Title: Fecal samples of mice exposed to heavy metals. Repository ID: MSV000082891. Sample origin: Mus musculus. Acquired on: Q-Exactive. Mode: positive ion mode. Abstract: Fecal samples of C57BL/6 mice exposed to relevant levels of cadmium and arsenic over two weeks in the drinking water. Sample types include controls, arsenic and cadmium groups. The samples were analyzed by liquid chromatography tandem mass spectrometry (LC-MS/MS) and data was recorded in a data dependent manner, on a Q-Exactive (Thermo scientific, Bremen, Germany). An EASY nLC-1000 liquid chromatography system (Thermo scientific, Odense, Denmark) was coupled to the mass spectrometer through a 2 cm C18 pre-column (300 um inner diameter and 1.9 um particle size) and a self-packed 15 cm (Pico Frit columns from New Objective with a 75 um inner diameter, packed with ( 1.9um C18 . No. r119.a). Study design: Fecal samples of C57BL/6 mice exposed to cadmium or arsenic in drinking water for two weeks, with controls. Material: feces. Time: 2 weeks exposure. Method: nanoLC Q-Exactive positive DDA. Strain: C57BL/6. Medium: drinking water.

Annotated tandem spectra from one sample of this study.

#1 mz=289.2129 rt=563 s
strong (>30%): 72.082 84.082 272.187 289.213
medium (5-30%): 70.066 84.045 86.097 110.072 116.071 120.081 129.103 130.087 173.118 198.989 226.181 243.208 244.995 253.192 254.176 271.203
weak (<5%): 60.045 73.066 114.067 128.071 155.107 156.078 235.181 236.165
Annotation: Ion formula C14H29N2O4+; adduct and structure open. Estimated probability 1.00.

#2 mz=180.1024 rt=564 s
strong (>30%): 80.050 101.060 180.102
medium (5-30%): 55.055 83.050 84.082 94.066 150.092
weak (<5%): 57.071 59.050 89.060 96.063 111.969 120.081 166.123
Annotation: Ion formula C10H14NO2+; adduct and structure open. Estimated probability 1.00.
Chance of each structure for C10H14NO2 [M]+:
  carboxybutylpyridinium, O=C(O)CCCC[n+]1ccccc1: 0.29
  other: 0.71

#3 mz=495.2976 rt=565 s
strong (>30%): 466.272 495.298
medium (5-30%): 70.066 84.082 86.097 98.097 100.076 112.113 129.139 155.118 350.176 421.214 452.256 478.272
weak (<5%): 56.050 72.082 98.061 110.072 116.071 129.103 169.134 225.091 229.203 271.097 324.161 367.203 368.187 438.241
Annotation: Assigned ions: 478.272 C28H36N3O4+, 466.272 C27H36N3O4+, 452.256 C26H34N3O4+. C28H39N4O4+; most likely C28H38N4O4 as [M+H]+. No structure assigned. Estimated probability 0.94.
Chance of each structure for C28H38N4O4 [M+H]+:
  O=C1CC2NCCCNCCCCN(CCCN1)C(=O)CCc1ccc(O)c(c1)Oc1ccc2cc1 (in silico): 0.11
  O=C1CC(c2ccc(O)cc2)NCCCNCCCCN(C(=O)C=Cc2ccc(O)cc2)CCCN1: 0.04
  O=C1CC2NCCCNCCCCN(CCCN1)C(=O)C(Cc1ccc(O)cc1)c1cc2ccc1O (in silico): 0.03
  other: 0.82

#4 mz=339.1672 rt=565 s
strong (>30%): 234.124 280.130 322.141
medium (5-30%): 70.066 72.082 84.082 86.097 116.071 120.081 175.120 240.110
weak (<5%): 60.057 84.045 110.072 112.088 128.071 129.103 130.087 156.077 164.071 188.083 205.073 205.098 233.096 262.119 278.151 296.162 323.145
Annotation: No annotation.

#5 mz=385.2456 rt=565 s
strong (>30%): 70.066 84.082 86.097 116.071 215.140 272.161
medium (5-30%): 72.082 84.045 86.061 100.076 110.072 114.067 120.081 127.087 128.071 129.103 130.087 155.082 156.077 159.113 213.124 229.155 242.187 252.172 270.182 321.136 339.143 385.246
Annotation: C18H33N4O5+; most likely C18H32N4O5 as [M+H]+. No structure assigned. Estimated probability 0.99.

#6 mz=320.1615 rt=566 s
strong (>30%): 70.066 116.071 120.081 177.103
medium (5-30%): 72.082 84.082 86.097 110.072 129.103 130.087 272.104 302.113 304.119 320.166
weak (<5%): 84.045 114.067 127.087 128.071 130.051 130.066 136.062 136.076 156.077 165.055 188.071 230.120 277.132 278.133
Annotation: Assigned ions: 177.103 C10H13N2O+, 116.071 C5H10NO2+, 70.066 C4H8N+. Ion formula C16H22N3O4+; adduct and structure open. Class: Carboxylic acids and derivatives. Estimated probability 1.00.

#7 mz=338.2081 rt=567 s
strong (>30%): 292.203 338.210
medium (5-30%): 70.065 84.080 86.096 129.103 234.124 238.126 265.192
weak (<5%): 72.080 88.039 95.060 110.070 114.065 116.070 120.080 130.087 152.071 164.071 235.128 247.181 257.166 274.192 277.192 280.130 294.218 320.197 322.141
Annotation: Ion formula C17H28N3O4+; adduct and structure open. Possibly formed in the source. Estimated probability 0.98.

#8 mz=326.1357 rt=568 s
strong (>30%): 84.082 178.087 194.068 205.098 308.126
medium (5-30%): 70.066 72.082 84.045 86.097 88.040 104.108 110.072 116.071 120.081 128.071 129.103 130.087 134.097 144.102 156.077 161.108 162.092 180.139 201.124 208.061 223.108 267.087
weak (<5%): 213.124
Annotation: Ion formula probably C14H20N3O6+. Estimated probability 0.63.

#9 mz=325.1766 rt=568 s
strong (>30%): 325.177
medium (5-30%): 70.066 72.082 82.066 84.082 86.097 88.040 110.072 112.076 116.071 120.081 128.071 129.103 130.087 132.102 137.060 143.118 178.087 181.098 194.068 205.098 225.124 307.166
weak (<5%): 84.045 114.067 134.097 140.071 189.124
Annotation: Ion formula probably C16H25N2O5+. Estimated probability 0.61.

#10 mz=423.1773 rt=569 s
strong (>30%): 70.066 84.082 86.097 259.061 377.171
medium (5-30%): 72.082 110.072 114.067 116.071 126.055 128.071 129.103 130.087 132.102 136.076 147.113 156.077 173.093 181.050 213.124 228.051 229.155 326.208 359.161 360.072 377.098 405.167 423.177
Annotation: Formula C20H26N2O8 ([M+H]+), rings plus double bonds: 9. No structure assigned.

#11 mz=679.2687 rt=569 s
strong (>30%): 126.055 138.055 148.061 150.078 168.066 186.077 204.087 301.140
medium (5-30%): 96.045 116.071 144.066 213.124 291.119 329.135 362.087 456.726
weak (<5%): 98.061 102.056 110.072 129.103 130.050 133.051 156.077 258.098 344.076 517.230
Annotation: Diagnostic: 204.087 HexNAc oxonium. Tentative: (NAG)(anNAM)-Ae (C27H42N4O16, [M+H]+), CC(=O)NC1C(OC2C3COC(O3)C(NC(C)=O)C2OC(C)C(=O)NC(C)C(=O)NC(CCC(=O)O)C(=O)O)OC(CO)C(O)C1O, or a close isomer.

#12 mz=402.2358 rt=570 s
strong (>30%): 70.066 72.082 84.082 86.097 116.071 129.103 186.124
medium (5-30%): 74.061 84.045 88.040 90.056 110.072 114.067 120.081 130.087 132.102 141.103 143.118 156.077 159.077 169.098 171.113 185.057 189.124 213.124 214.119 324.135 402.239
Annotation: Peaks explained: 186.124 C8H16N3O2+, 86.097 C5H12N+, 84.082 C5H10N+, 72.082 C4H10N+. C17H32N5O6+; most likely C17H31N5O6 as [M+H]+. No structure assigned. Class: Polypeptides. Estimated probability 0.95.
